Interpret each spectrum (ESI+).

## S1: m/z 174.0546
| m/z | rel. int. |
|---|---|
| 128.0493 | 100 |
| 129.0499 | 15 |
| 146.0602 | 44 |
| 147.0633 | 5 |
2-quinolinecarboxylic acid, C10H7NO2, [M+H]+, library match (level 2). SMILES O=C(O)c1ccc2ccccc2n1. Class: Organoheterocyclic compounds / Quinolines and derivatives. Eluted at 1.5 min.
Assigned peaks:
  128.0493 = C9H6N+ (CH2O2 lost)
  146.0602 = C9H8NO+ (CO lost)

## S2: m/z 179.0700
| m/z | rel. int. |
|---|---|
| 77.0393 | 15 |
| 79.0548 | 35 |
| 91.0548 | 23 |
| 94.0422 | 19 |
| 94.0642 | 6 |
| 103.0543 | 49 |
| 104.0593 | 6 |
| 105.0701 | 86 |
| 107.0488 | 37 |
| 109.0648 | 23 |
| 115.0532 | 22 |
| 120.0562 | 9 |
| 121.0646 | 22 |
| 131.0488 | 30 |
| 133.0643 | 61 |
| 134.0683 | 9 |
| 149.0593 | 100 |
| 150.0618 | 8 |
Ion formula C10H11O3+; adduct and structure open. Estimated probability 1.00. Eluted at 2.5 min.
Assigned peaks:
  77.0393 = C6H5+
  79.0548 = C6H7+
  91.0548 = C7H7+ (C3H4O3 lost)
  94.0422 = C6H6O+•
  103.0543 = C8H7+ (C2H4O3 lost)
  105.0701 = C8H9+ (C2H2O3 lost)
  107.0488 = C7H7O+ (C3H4O2 lost)
  109.0648 = C7H9O+ (C3H2O2 lost)
  115.0532 = C9H7+ (CH2O2 + H2O lost)
  121.0646 = C8H9O+ (C2H2O2 lost)
  131.0488 = C9H7O+ (CH4O2 lost)
  133.0643 = C9H9O+ (CH2O2 lost)
  149.0593 = C9H9O2+ (CH2O lost)

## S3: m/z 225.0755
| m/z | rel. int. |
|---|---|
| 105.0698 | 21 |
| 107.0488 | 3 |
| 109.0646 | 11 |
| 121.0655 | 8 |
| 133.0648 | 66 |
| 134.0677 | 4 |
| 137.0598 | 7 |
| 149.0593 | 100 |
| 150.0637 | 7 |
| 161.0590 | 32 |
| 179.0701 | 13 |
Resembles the [M+H]+ spectrum of 4-Hydroxyphenyllactic acid (CC(O)(C(=O)O)c1ccc(O)cc1, m/z 183.0652); the precursor differs by +C2H2O. 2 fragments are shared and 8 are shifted. So [M+H]+ of C11H12O5. The scaffold is a hypothesis. Eluted at 2.6 min.
Assigned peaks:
  107.0488 = C7H7O+
  133.0648 = C9H9O+ (C2H4O4 lost)
  137.0598 = C8H9O2+ (C3H4O3 lost)
  149.0593 = C9H9O2+ (C2H4O3 lost)
  161.0590 = C10H9O2+ (CH2O2 + H2O lost)
  179.0701 = C10H11O3+ (CH2O2 lost)

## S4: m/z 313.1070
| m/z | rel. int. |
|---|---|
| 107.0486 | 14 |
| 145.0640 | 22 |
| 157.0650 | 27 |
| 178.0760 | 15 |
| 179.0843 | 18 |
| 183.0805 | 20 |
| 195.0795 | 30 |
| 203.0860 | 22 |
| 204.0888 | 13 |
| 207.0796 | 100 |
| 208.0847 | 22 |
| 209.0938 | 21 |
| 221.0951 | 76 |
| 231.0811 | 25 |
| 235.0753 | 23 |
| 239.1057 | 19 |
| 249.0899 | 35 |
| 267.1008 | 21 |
Ion formula C18H17O5+; adduct and structure open. Estimated probability 1.00. Eluted at 2.9 min.
Assigned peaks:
  107.0486 = C7H7O+
  145.0640 = C10H9O+
  157.0650 = C11H9O+
  183.0805 = C13H11O+
  195.0795 = C14H11O+
  203.0860 = C16H11+
  207.0796 = C15H11O+
  221.0951 = C16H13O+ (C2H4O4 lost)
  231.0811 = C17H11O+ (CH6O4 lost)
  235.0753 = C16H11O2+ (C2H6O3 lost)
  239.1057 = C16H15O2+ (C2H2O3 lost)
  249.0899 = C17H13O2+ (CH2O2 + H2O lost)
  267.1008 = C17H15O3+ (CH2O2 lost)

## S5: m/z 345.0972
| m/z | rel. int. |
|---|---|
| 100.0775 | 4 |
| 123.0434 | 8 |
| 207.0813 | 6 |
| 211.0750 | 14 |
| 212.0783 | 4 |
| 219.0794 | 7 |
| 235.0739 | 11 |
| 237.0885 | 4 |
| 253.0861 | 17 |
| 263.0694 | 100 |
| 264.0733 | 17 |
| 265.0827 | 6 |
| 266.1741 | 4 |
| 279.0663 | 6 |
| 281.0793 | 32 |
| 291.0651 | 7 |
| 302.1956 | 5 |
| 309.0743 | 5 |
C18H17O7+; most likely C18H16O7 as [M+H]+. No structure assigned. Estimated probability 0.97. Eluted at 3.0 min.
Assigned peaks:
  211.0750 = C14H11O2+
  219.0794 = C16H11O+
  253.0861 = C16H13O3+ (C2H4O4 lost)
  263.0694 = C17H11O3+ (CH6O4 lost)
  279.0663 = C17H11O4+ (CH6O3 lost)
  281.0793 = C17H13O4+ (CH2O2 + H2O lost)
  291.0651 = C18H11O4+ (3 H2O lost)
  309.0743 = C18H13O5+ (2 H2O lost)

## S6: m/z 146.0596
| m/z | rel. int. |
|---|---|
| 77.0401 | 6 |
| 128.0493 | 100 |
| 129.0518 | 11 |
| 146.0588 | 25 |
Ion formula C9H8NO+; adduct and structure open. Estimated probability 1.00. Eluted at 3.1 min.
Assigned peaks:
  128.0493 = C9H6N+ (H2O lost)
  146.0588 = precursor

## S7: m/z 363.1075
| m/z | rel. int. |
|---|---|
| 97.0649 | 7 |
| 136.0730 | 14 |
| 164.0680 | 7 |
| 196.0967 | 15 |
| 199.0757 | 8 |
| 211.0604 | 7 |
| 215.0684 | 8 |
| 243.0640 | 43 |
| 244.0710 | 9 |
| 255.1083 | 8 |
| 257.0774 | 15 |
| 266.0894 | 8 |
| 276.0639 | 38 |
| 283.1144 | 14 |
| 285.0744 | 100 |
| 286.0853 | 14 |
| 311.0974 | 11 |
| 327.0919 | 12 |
Ion formula C18H19O8+; adduct and structure open. Estimated probability 0.95. Eluted at 3.2 min.
Assigned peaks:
  97.0649 = C6H9O+
  199.0757 = C13H11O2+
  211.0604 = C10H11O5+
  243.0640 = C14H11O4+
  276.0639 = C14H12O6+•
  285.0744 = C16H13O5+ (C2H6O3 lost)

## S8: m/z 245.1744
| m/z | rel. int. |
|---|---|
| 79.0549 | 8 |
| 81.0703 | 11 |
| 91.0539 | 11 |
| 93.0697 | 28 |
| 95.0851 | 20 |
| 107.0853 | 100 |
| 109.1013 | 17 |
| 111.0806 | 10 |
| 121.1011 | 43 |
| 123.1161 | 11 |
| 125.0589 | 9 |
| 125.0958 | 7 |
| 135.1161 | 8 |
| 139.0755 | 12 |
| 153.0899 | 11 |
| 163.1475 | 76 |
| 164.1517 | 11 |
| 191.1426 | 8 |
C13H25O4+; most likely C13H24O4 as [M+H]+. No structure assigned. Class: Prenol lipids. Estimated probability 0.95. Eluted at 3.3 min.
Assigned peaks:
  79.0549 = C6H7+
  81.0703 = C6H9+
  91.0539 = C7H7+
  93.0697 = C7H9+
  95.0851 = C7H11+
  107.0853 = C8H11+
  109.1013 = C8H13+
  111.0806 = C7H11O+
  121.1011 = C9H13+
  123.1161 = C9H15+
  125.0589 = C7H9O2+
  125.0958 = C8H13O+
  135.1161 = C10H15+
  163.1475 = C12H19+ (CH6O4 lost)
  191.1426 = C13H19O+ (3 H2O lost)

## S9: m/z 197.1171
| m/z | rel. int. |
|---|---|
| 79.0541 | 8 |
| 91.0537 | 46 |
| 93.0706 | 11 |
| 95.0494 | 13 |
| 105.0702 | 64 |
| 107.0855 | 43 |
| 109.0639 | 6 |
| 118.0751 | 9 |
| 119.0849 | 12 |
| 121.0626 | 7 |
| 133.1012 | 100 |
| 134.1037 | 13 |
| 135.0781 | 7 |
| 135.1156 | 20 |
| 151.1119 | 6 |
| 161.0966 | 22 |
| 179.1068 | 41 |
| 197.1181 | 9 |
Loliolide, C11H16O3, [M+H]+, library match (level 2). SMILES CC1(C)CC(O)CC2(C)OC(=O)C=C12. (Organoheterocyclic compounds > Benzofurans). Eluted at 3.3 min.
Assigned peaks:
  79.0541 = C6H7+
  91.0537 = C7H7+
  93.0706 = C7H9+
  95.0494 = C6H7O+
  105.0702 = C8H9+ (C3H8O3 lost)
  107.0855 = C8H11+ (C3H6O3 lost)
  109.0639 = C7H9O+ (C4H8O2 lost)
  119.0849 = C9H11+ (C2H6O3 lost)
  133.1012 = C10H13+ (CH2O2 + H2O lost)
  151.1119 = C10H15O+ (CH2O2 lost)
  161.0966 = C11H13O+ (2 H2O lost)
  179.1068 = C11H15O2+ (H2O lost)
  197.1181 = precursor

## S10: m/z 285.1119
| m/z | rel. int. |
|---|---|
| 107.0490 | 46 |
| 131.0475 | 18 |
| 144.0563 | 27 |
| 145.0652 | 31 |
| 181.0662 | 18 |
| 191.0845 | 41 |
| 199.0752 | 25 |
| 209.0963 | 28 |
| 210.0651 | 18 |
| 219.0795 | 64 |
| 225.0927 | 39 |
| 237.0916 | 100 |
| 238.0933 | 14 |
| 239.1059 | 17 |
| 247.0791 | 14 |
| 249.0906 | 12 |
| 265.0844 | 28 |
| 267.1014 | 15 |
Ion formula C17H17O4+; adduct and structure open. Estimated probability 0.92. Eluted at 3.5 min.
Chance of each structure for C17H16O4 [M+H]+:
  OCC1OC(c2ccc(O)cc2)C=C1c1ccc(O)cc1 10%
  4-[(4-hydroxyphenyl)-bis(oxiran-2-yl)methyl]phenol, Oc1ccc(C(c2ccc(O)cc2)(C2CO2)C2CO2)cc1 4%
  none of these 86%
Assigned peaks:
  107.0490 = C7H7O+
  144.0563 = C10H8O+•
  145.0652 = C10H9O+
  191.0845 = C15H11+ (C2H6O4 lost)
  199.0752 = C13H11O2+ (C4H6O2 lost)
  209.0963 = C15H13O+ (C2H4O3 lost)
  219.0795 = C16H11O+ (CH6O3 lost)
  237.0916 = C16H13O2+ (CH4O2 lost)
  239.1059 = C16H15O2+ (CH2O2 lost)
  249.0906 = C17H13O2+ (2 H2O lost)
  267.1014 = C17H15O3+ (H2O lost)

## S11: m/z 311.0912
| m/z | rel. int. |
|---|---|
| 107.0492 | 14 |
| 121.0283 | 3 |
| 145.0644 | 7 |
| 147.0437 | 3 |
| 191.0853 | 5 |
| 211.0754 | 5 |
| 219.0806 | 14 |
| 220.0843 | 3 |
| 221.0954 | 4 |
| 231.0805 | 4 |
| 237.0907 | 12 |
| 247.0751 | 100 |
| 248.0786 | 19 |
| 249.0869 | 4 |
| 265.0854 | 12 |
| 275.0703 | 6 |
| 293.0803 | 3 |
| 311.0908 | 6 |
Ion formula C18H15O5+; adduct and structure open. Estimated probability 1.00. Eluted at 3.5 min.
Assigned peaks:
  107.0492 = C7H7O+
  145.0644 = C10H9O+
  191.0853 = C15H11+
  211.0754 = C14H11O2+
  219.0806 = C16H11O+ (C2H4O4 lost)
  221.0954 = C16H13O+ (C2H2O4 lost)
  237.0907 = C16H13O2+ (C2H2O3 lost)
  247.0751 = C17H11O2+ (CH2O2 + H2O lost)
  265.0854 = C17H13O3+ (CH2O2 lost)
  275.0703 = C18H11O3+ (2 H2O lost)
  311.0908 = precursor

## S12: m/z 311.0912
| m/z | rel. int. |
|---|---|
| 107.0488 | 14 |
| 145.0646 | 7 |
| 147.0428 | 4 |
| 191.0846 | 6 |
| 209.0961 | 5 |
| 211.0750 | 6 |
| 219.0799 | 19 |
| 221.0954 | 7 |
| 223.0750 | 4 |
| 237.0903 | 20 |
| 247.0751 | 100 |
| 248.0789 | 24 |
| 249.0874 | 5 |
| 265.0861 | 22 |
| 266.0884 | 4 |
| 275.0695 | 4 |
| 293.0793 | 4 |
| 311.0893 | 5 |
Ion formula C18H15O5+; adduct and structure open. Estimated probability 1.00. Eluted at 3.6 min.
Assigned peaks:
  107.0488 = C7H7O+
  145.0646 = C10H9O+
  191.0846 = C15H11+
  209.0961 = C15H13O+
  211.0750 = C14H11O2+
  219.0799 = C16H11O+ (C2H4O4 lost)
  221.0954 = C16H13O+ (C2H2O4 lost)
  237.0903 = C16H13O2+ (C2H2O3 lost)
  247.0751 = C17H11O2+ (CH2O2 + H2O lost)
  265.0861 = C17H13O3+ (CH2O2 lost)
  311.0893 = precursor

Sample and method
Organism or sample type: Ceratotherium simum simum
Instrument: maXis
Study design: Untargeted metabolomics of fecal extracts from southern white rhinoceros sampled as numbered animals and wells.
Extract: methanol
Method: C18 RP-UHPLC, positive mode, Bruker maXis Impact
Material: feces
Project: SD Zoo - TheWilds - Maxis
Tags: Rhino, fecal
